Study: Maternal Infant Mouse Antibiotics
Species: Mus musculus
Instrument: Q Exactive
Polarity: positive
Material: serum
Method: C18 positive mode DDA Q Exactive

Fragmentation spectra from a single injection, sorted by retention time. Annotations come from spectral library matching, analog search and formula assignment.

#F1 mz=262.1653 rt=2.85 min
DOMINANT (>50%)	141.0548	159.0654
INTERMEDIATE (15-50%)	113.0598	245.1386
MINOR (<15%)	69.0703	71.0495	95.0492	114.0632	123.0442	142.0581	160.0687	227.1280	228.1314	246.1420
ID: Likely formula C12H20O5 ([M+NH4]+, ion C12H24NO5+). Estimated probability 0.99.
Peak formulas, by exact mass: 245.1386: C12H21O5+ loss of NH3; 227.1280: C12H19O4+ loss of H2O + NH3; 159.0654: C7H11O4+; 141.0548: C7H9O3+; 123.0442: C7H7O2+; 113.0598: C6H9O2+

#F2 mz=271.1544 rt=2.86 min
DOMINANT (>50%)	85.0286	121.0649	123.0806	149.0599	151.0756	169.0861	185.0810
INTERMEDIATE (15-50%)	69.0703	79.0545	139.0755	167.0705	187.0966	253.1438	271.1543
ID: The ion is best explained as C14H23O5+.
Peak formulas, by exact mass: 271.1543: C14H23O5+ (precursor); 253.1438: C14H21O4+ loss of H2O; 187.0966: C9H15O4+ loss of C5H8O; 185.0810: C9H13O4+ loss of C5H10O; 169.0861: C9H13O3+; 167.0705: C9H11O3+; 151.0756: C9H11O2+; 149.0599: C9H9O2+; 139.0755: C8H11O2+; 123.0806: C8H11O+; 121.0649: C8H9O+; 85.0286: C4H5O2+; 79.0545: C6H7+; 69.0703: C5H9+

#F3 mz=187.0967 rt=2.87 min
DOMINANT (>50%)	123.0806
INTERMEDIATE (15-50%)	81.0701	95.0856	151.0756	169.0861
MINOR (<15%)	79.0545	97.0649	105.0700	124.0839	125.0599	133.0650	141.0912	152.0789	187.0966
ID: The ion is C9H15O4+. Estimated probability 1.00.
Peak formulas, by exact mass: 187.0966: C9H15O4+ (precursor); 169.0861: C9H13O3+ loss of H2O; 151.0756: C9H11O2+ loss of 2 H2O; 141.0912: C8H13O2+ loss of CH2O2; 123.0806: C8H11O+ loss of CH2O2 + H2O; 105.0700: C8H9+ loss of CH6O4; 95.0856: C7H11+ loss of C2H4O4; 81.0701: C6H9+; 79.0545: C6H7+

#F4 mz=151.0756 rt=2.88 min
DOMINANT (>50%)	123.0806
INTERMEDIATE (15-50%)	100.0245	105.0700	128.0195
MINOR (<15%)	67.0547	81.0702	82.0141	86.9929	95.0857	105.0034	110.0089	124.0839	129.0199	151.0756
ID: The ion is C9H11O2+. Estimated probability 0.96.
Peak formulas, by exact mass: 151.0756: C9H11O2+ (precursor); 123.0806: C8H11O+ loss of CO; 105.0700: C8H9+ loss of CH2O2; 95.0857: C7H11+ loss of C2O2

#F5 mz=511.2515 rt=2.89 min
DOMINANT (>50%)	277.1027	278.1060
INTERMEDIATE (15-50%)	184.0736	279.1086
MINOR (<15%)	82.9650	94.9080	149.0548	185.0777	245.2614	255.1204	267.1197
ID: No confident match or formula.

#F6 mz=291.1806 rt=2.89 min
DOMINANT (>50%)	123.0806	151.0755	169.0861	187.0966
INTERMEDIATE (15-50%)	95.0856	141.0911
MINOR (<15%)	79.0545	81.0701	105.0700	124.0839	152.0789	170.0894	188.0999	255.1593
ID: Likely formula C14H26O6 ([M+H]+, ion C14H27O6+). Estimated probability 0.99.
Peak formulas, by exact mass: 255.1593: C14H23O4+ loss of 2 H2O; 187.0966: C9H15O4+; 151.0755: C9H11O2+; 141.0911: C8H13O2+; 123.0806: C8H11O+; 105.0700: C8H9+; 95.0856: C7H11+; 81.0701: C6H9+; 79.0545: C6H7+

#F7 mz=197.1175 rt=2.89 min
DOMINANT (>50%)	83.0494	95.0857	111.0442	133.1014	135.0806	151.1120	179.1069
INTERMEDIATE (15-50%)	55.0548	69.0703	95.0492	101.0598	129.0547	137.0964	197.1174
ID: The ion is C11H17O3+. Estimated probability 1.00.
Peak formulas, by exact mass: 197.1174: C11H17O3+ (precursor); 179.1069: C11H15O2+ loss of H2O; 151.1120: C10H15O+ loss of CH2O2; 137.0964: C9H13O+ loss of C2H4O2; 135.0806: C9H11O+ loss of C2H6O2; 133.1014: C10H13+ loss of CH2O2 + H2O; 129.0547: C6H9O3+ loss of C5H8; 111.0442: C6H7O2+ loss of C5H10O; 101.0598: C5H9O2+ loss of C6H8O; 95.0857: C7H11+; 95.0492: C6H7O+; 83.0494: C5H7O+; 69.0703: C5H9+; 55.0548: C4H7+

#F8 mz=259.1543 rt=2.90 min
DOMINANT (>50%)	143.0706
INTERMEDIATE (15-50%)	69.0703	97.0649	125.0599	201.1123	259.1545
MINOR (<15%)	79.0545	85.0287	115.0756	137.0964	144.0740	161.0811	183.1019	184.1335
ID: The ion is C13H23O5+. Estimated probability 0.96.
Peak formulas, by exact mass: 259.1545: C13H23O5+ (precursor); 201.1123: C10H17O4+ loss of C3H6O; 183.1019: C10H15O3+ loss of C3H8O2; 161.0811: C7H13O4+ loss of C6H10O; 143.0706: C7H11O3+; 137.0964: C9H13O+; 125.0599: C7H9O2+; 115.0756: C6H11O2+; 97.0649: C6H9O+; 85.0287: C4H5O2+; 79.0545: C6H7+; 69.0703: C5H9+

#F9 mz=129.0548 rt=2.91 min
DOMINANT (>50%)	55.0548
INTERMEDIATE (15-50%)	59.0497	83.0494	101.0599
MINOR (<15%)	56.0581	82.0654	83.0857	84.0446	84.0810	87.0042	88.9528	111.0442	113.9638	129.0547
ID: The ion is C6H9O3+. Class: Lactones. Estimated probability 1.00. Possibly an in-source product of F7.
Peak formulas, by exact mass: 129.0547: C6H9O3+ (precursor); 111.0442: C6H7O2+ loss of H2O; 101.0599: C5H9O2+ loss of CO; 83.0494: C5H7O+ loss of CH2O2; 59.0497: C3H7O+ loss of C3H2O2; 55.0548: C4H7+ loss of C2H2O3

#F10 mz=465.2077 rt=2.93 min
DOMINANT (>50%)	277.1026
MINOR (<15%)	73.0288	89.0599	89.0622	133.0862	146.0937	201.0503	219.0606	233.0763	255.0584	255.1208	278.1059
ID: No annotation.

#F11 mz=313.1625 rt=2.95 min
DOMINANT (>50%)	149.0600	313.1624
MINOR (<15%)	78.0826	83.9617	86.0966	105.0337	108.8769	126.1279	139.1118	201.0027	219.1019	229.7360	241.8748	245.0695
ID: Likely formula C14H26O6 ([M+Na]+, ion C14H26NaO6+). This ion alone may not settle the call. Estimated probability 0.92.
Peak formulas, by exact mass: 313.1624: C14H26NaO6+ (precursor); 149.0600: C9H9O2+; 105.0337: C7H5O+

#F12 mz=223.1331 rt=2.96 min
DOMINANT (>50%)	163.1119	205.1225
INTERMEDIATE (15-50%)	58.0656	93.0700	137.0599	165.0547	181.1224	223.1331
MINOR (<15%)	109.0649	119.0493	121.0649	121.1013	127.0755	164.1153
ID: The ion is C13H19O3+. Estimated probability 1.00.
Peak formulas, by exact mass: 223.1331: C13H19O3+ (precursor); 205.1225: C13H17O2+ loss of H2O; 181.1224: C11H17O2+ loss of C2H2O; 165.0547: C9H9O3+ loss of C4H10; 163.1119: C11H15O+ loss of C2H4O2; 137.0599: C8H9O2+ loss of C5H10O; 127.0755: C7H11O2+ loss of C6H8O; 121.1013: C9H13+; 121.0649: C8H9O+; 119.0493: C8H7O+; 109.0649: C7H9O+; 93.0700: C7H9+

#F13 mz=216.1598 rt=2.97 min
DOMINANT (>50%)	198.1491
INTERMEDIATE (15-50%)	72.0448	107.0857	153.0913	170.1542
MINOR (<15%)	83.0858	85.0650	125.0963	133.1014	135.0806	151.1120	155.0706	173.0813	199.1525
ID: Likely formula C11H21NO3 ([M+H]+, ion C11H22NO3+). Estimated probability 0.86.
Possible structures for C11H21NO3 [M+H]+ (probability): CN(C)C(=O)CCCCCCCC(=O)O (in silico) 0.19; Ala-C8:0, CCCCCCCC(=O)NC(C)C(=O)O 0.03; not listed 0.78
Peak formulas, by exact mass: 198.1491: C11H20NO2+ loss of H2O; 170.1542: C10H20NO+ loss of CH2O2; 153.0913: C9H13O2+ loss of C2H9NO; 151.1120: C10H15O+ loss of CH7NO2; 135.0806: C9H11O+ loss of C2H11NO2; 133.1014: C10H13+ loss of CH9NO3; 125.0963: C8H13O+ loss of C3H9NO2; 107.0857: C8H11+; 85.0650: C5H9O+; 72.0448: C3H6NO+

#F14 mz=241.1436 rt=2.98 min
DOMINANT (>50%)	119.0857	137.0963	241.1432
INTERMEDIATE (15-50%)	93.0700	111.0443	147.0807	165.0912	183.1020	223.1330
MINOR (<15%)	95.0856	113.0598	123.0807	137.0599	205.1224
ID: Likely formula C13H20O4 ([M+H]+, ion C13H21O4+). Estimated probability 0.83.
Peak formulas, by exact mass: 241.1432: C13H21O4+ (precursor); 223.1330: C13H19O3+ loss of H2O; 205.1224: C13H17O2+ loss of 2 H2O; 183.1020: C10H15O3+ loss of C3H6O; 165.0912: C10H13O2+ loss of C3H8O2; 147.0807: C10H11O+ loss of C3H10O3; 137.0963: C9H13O+; 137.0599: C8H9O2+; 123.0807: C8H11O+; 119.0857: C9H11+; 113.0598: C6H9O2+; 111.0443: C6H7O2+; 95.0856: C7H11+; 93.0700: C7H9+

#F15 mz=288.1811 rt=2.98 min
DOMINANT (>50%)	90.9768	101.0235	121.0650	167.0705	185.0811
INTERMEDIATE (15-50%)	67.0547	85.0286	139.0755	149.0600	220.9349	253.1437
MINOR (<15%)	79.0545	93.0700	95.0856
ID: Likely formula C14H22O5 ([M+NH4]+, ion C14H26NO5+). Estimated probability 0.98.
Peak formulas, by exact mass: 253.1437: C14H21O4+ loss of H2O + NH3; 185.0811: C9H13O4+; 149.0600: C9H9O2+; 139.0755: C8H11O2+; 121.0650: C8H9O+; 101.0235: C4H5O3+; 95.0856: C7H11+; 93.0700: C7H9+; 85.0286: C4H5O2+; 79.0545: C6H7+; 67.0547: C5H7+

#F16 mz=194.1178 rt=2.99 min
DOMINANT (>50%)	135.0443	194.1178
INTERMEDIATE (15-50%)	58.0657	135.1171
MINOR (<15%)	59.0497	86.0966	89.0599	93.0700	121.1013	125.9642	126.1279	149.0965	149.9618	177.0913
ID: The ion is C11H16NO2+. Estimated probability 0.99.
Possible structures (probability): (3-carboxyphenyl)methyl-trimethylazanium, C[N+](C)(C)Cc1cccc(C(=O)O)c1 as [M]+ 0.22; (4-carboxyphenyl)methyl-trimethylazanium, C[N+](C)(C)Cc1ccc(C(=O)O)cc1 as [M]+ 0.17; 1,3-Benzodioxolylbutanamine, CCC(N)Cc1ccc2c(c1)OCO2 as [M+H]+ 0.11; C[N+](C)(C)CC(=O)c1ccc(O)cc1 as [M]+ (in silico) 0.03; not listed 0.47
Peak formulas, by exact mass: 194.1178: C11H16NO2+ (precursor); 177.0913: C11H13O2+ loss of NH3; 149.0965: C10H13O+ loss of CH3NO; 135.1171: C10H15+ loss of CHNO2; 135.0443: C8H7O2+ loss of C3H9N; 121.1013: C9H13+ loss of C2H3NO2; 93.0700: C7H9+; 86.0966: C5H12N+; 59.0497: C3H7O+; 58.0657: C3H8N+

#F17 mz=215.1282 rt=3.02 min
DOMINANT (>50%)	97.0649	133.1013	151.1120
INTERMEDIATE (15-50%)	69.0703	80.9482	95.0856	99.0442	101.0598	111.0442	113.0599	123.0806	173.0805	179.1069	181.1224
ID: The ion is C11H19O4+. Estimated probability 0.99.
Peak formulas, by exact mass: 179.1069: C11H15O2+ loss of 2 H2O; 173.0805: C8H13O4+ loss of C3H6; 151.1120: C10H15O+ loss of CH2O2 + H2O; 133.1013: C10H13+ loss of CH6O4; 123.0806: C8H11O+ loss of C3H8O3; 113.0599: C6H9O2+; 111.0442: C6H7O2+; 101.0598: C5H9O2+; 99.0442: C5H7O2+; 97.0649: C6H9O+; 95.0856: C7H11+; 69.0703: C5H9+

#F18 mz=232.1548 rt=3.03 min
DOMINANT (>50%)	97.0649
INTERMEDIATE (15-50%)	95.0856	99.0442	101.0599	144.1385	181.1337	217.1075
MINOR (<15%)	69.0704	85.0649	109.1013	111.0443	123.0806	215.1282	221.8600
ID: The ion is C11H22NO4+. Estimated probability 1.00.
Peak formulas, by exact mass: 215.1282: C11H19O4+ loss of NH3; 123.0806: C8H11O+; 111.0443: C6H7O2+; 109.1013: C8H13+; 101.0599: C5H9O2+; 99.0442: C5H7O2+; 97.0649: C6H9O+; 95.0856: C7H11+; 85.0649: C5H9O+; 69.0704: C5H9+

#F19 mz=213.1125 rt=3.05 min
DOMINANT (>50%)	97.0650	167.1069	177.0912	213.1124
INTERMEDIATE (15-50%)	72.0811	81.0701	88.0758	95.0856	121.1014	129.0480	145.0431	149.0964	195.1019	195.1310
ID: Likely formula C11H16O4 ([M+H]+, ion C11H17O4+). Estimated probability 0.93.
Peak formulas, by exact mass: 213.1124: C11H17O4+ (precursor); 195.1019: C11H15O3+ loss of H2O; 177.0912: C11H13O2+ loss of 2 H2O; 167.1069: C10H15O2+ loss of CH2O2; 149.0964: C10H13O+ loss of CH2O2 + H2O; 121.1014: C9H13+ loss of C2H4O4; 97.0650: C6H9O+; 95.0856: C7H11+; 81.0701: C6H9+

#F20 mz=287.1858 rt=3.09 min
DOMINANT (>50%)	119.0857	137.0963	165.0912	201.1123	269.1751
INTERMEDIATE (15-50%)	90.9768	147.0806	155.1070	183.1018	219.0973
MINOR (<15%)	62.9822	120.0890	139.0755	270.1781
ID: Likely formula C15H26O5 ([M+H]+, ion C15H27O5+). Estimated probability 0.84.
Peak formulas, by exact mass: 269.1751: C15H25O4+ loss of H2O; 201.1123: C10H17O4+ loss of C5H10O; 183.1018: C10H15O3+; 155.1070: C9H15O2+; 147.0806: C10H11O+; 139.0755: C8H11O2+; 137.0963: C9H13O+; 119.0857: C9H11+

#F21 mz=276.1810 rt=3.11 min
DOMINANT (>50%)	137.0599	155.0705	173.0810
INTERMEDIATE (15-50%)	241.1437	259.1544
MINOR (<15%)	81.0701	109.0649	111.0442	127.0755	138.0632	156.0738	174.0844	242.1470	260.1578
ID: The ion is C13H26NO5+. Estimated probability 0.99.
Peak formulas, by exact mass: 259.1544: C13H23O5+ loss of NH3; 241.1437: C13H21O4+ loss of H2O + NH3; 173.0810: C8H13O4+; 137.0599: C8H9O2+; 127.0755: C7H11O2+; 111.0442: C6H7O2+; 109.0649: C7H9O+; 81.0701: C6H9+

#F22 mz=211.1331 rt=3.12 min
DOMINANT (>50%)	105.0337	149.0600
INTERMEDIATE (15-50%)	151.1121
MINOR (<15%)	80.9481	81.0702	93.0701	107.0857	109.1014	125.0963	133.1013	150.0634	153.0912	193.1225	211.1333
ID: The ion is C12H19O3+. Estimated probability 1.00.
Peak formulas, by exact mass: 211.1333: C12H19O3+ (precursor); 193.1225: C12H17O2+ loss of H2O; 153.0912: C9H13O2+ loss of C3H6O; 151.1121: C10H15O+ loss of C2H4O2; 149.0600: C9H9O2+ loss of C3H10O; 133.1013: C10H13+ loss of C2H6O3; 125.0963: C8H13O+ loss of C4H6O2; 109.1014: C8H13+; 107.0857: C8H11+; 105.0337: C7H5O+; 93.0701: C7H9+; 81.0702: C6H9+

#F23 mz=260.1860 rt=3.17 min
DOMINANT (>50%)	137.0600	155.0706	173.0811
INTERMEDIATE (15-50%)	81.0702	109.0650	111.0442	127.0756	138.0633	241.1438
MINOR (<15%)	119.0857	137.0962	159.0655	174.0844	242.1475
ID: Likely formula C13H22O4 ([M+NH4]+, ion C13H26NO4+). Estimated probability 0.98.
Peak formulas, by exact mass: 173.0811: C8H13O4+ loss of C5H13N; 159.0655: C7H11O4+; 137.0962: C9H13O+; 137.0600: C8H9O2+; 127.0756: C7H11O2+; 119.0857: C9H11+; 111.0442: C6H7O2+; 109.0650: C7H9O+; 81.0702: C6H9+

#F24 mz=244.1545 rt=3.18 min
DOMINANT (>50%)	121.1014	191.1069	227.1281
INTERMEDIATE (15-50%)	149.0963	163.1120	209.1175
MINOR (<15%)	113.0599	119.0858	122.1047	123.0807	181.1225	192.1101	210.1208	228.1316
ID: The ion is C12H22NO4+. Estimated probability 1.00.
Peak formulas, by exact mass: 227.1281: C12H19O4+ loss of NH3; 209.1175: C12H17O3+ loss of H2O + NH3; 191.1069: C12H15O2+ loss of 2 H2O + NH3; 181.1225: C11H17O2+ loss of CH5NO2; 163.1120: C11H15O+ loss of CH7NO3; 149.0963: C10H13O+ loss of C2H9NO3; 123.0807: C8H11O+; 121.1014: C9H13+; 119.0858: C9H11+; 113.0599: C6H9O2+

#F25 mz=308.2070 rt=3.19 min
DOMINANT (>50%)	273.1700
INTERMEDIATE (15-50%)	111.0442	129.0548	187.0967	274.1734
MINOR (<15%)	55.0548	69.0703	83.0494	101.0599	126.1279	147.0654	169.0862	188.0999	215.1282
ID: Likely formula C14H26O6 ([M+NH4]+, ion C14H30NO6+). Class: Fatty Acyls. Estimated probability 0.99.
Peak formulas, by exact mass: 273.1700: C14H25O5+ loss of H2O + NH3; 215.1282: C11H19O4+ loss of C3H11NO2; 169.0862: C9H13O3+; 147.0654: C6H11O4+; 129.0548: C6H9O3+; 111.0442: C6H7O2+; 101.0599: C5H9O2+; 83.0494: C5H7O+; 69.0703: C5H9+

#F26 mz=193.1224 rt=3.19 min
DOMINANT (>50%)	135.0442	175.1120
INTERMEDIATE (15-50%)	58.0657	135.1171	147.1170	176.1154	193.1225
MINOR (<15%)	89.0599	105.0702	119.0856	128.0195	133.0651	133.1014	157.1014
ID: The ion is C12H17O2+. Estimated probability 1.00.
Peak formulas, by exact mass: 193.1225: C12H17O2+ (precursor); 175.1120: C12H15O+ loss of H2O; 157.1014: C12H13+ loss of 2 H2O; 147.1170: C11H15+ loss of CH2O2; 135.1171: C10H15+ loss of C2H2O2; 135.0442: C8H7O2+ loss of C4H10; 133.1014: C10H13+ loss of C2H4O2; 133.0651: C9H9O+ loss of C3H8O; 119.0856: C9H11+ loss of C3H6O2; 105.0702: C8H9+ loss of C4H8O2

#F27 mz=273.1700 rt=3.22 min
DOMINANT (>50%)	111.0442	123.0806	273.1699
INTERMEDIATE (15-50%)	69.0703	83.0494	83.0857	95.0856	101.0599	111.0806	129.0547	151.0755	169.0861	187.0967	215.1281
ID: The ion is C14H25O5+. Estimated probability 0.98. Possibly an in-source product of F25.
Peak formulas, by exact mass: 273.1699: C14H25O5+ (precursor); 215.1281: C11H19O4+ loss of C3H6O; 187.0967: C9H15O4+ loss of C5H10O; 169.0861: C9H13O3+; 129.0547: C6H9O3+; 123.0806: C8H11O+; 111.0806: C7H11O+; 111.0442: C6H7O2+; 101.0599: C5H9O2+; 95.0856: C7H11+; 83.0857: C6H11+; 83.0494: C5H7O+; 69.0703: C5H9+

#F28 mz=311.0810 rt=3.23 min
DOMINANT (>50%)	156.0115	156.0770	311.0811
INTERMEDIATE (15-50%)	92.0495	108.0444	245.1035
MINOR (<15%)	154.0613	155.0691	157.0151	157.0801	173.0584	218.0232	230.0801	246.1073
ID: Sulfadimethoxine, C12H14N4O4S, [M+H]+, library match (level 2). SMILES COc1cc(NS(=O)(=O)c2ccc(N)cc2)nc(OC)n1 The spectrum does not separate it from Sulfadoxine (COc1ncnc(NS(=O)(=O)c2ccc(N)cc2)c1OC). Belongs to Benzene and substituted derivatives.
Peak formulas, by exact mass: 311.0811: C12H15N4O4S+ (precursor); 245.1035: C12H13N4O2+ loss of H2O2S; 218.0232: C6H8N3O4S+ loss of C6H7N; 156.0770: C6H10N3O2+; 156.0115: C6H6NO2S+; 154.0613: C6H8N3O2+; 108.0444: C6H6NO+; 92.0495: C6H6N+

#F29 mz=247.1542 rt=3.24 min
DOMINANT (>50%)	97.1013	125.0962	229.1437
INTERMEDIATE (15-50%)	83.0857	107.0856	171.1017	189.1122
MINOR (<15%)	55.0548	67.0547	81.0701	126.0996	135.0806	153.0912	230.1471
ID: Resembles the [M+H]+ spectrum of Azelaic acid (O=C(O)CCCCCCCC(=O)O, m/z 189.1121); the precursor differs by +C3H6O. 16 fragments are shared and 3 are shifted. Likely C12H22O5, observed as [M+H]+. The link is tentative.
Peak formulas, by exact mass: 229.1437: C12H21O4+ loss of H2O; 171.1017: C9H15O3+ loss of C3H8O2; 153.0912: C9H13O2+ loss of C3H10O3; 135.0806: C9H11O+; 125.0962: C8H13O+; 107.0856: C8H11+; 97.1013: C7H13+; 83.0857: C6H11+; 81.0701: C6H9+; 67.0547: C5H7+; 55.0548: C4H7+

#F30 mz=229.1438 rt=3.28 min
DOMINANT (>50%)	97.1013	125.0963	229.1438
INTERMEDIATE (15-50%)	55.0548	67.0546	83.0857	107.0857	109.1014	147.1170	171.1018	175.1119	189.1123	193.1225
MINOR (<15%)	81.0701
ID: The ion is C12H21O4+. Estimated probability 1.00.
Peak formulas, by exact mass: 229.1438: C12H21O4+ (precursor); 193.1225: C12H17O2+ loss of 2 H2O; 189.1123: C9H17O4+ loss of C3H4; 175.1119: C12H15O+ loss of 3 H2O; 171.1018: C9H15O3+ loss of C3H6O; 147.1170: C11H15+ loss of CH6O4; 125.0963: C8H13O+; 109.1014: C8H13+; 107.0857: C8H11+; 97.1013: C7H13+; 83.0857: C6H11+; 81.0701: C6H9+; 67.0546: C5H7+; 55.0548: C4H7+

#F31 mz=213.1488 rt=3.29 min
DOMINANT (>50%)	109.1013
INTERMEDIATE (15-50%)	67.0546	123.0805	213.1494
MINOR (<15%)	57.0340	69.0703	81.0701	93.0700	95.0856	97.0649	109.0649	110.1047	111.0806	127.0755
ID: The ion is C12H21O3+. Estimated probability 1.00.
Peak formulas, by exact mass: 213.1494: C12H21O3+ (precursor); 127.0755: C7H11O2+ loss of C5H10O; 123.0805: C8H11O+ loss of C4H10O2; 111.0806: C7H11O+; 109.1013: C8H13+; 109.0649: C7H9O+; 97.0649: C6H9O+; 95.0856: C7H11+; 93.0700: C7H9+; 81.0701: C6H9+; 69.0703: C5H9+; 67.0546: C5H7+; 57.0340: C3H5O+

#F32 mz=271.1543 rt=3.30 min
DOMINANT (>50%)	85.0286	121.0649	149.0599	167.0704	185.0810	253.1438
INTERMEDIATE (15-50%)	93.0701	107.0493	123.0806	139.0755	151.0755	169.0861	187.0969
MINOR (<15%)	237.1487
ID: The ion is C14H23O5+. Estimated probability 1.00.
Peak formulas, by exact mass: 253.1438: C14H21O4+ loss of H2O; 187.0969: C9H15O4+ loss of C5H8O; 185.0810: C9H13O4+ loss of C5H10O; 169.0861: C9H13O3+; 167.0704: C9H11O3+; 151.0755: C9H11O2+; 149.0599: C9H9O2+; 139.0755: C8H11O2+; 123.0806: C8H11O+; 121.0649: C8H9O+; 107.0493: C7H7O+; 93.0701: C7H9+; 85.0286: C4H5O2+

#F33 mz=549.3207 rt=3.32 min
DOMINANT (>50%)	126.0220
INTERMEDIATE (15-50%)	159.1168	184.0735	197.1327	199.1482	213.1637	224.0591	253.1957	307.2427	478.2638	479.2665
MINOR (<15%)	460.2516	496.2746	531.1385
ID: Likely formula C26H45NO8S ([M+NH4]+, ion C26H49N2O8S+). Class: Steroids and steroid derivatives. Estimated probability 0.95.
Peak formulas, by exact mass: 496.2746: C26H42NO6S+ loss of 2 H2O + NH3; 478.2638: C26H40NO5S+ loss of H9NO3; 460.2516: C26H38NO4S+ loss of H11NO4; 253.1957: C19H25+; 224.0591: C7H14NO5S+; 213.1637: C16H21+; 199.1482: C15H19+; 197.1327: C15H17+; 184.0735: C9H12O4+•; 159.1168: C12H15+; 126.0220: C2H8NO3S+
